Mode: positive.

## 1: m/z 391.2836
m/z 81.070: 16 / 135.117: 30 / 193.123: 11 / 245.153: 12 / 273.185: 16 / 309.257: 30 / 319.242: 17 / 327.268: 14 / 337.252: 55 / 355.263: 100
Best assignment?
Fragment formulas: 355.263 C24H35O2+, 337.252 C24H33O+, 135.117 C10H15+. Composition C24H39O4+; not identified further. Class: Steroids and steroid derivatives. It comes off at 13.1 min.

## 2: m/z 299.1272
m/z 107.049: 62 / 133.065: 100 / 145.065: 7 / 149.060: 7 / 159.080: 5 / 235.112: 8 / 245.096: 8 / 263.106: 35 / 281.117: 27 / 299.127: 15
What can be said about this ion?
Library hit: Enterolactone; C18H18O4; [M+H]+; c1ccc(O)cc1CC1COC(=O)C1Cc1cccc(O)c1. It comes off at 13.1 min.

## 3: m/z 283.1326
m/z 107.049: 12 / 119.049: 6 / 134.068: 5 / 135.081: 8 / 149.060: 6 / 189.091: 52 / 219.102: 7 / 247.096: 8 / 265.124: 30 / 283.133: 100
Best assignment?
Ion C18H19O3+, likely [M+H]+ of C18H18O3; structure open. It comes off at 13.1 min.

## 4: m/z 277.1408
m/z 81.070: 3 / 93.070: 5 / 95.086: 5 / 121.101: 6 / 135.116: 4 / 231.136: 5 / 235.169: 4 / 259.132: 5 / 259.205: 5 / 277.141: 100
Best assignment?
Composition C14H22NaO4+; not identified further. Another ion of the same compound would help confirm this. It comes off at 13.1 min.

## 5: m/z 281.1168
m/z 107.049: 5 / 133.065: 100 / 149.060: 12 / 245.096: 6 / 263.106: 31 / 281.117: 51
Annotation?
Assigned ions: 263.106 C18H15O2+, 133.065 C9H9O+. Composition C18H17O3+; not identified further. Class: Furanoid lignans. It comes off at 13.1 min.

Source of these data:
Source: Homo sapiens
Preparation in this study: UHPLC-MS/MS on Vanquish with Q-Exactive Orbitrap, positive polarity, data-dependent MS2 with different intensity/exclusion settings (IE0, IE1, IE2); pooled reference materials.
Material: stool
Method: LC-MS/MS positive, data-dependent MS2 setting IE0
Treatment: vegan diet
Extract: wet
Data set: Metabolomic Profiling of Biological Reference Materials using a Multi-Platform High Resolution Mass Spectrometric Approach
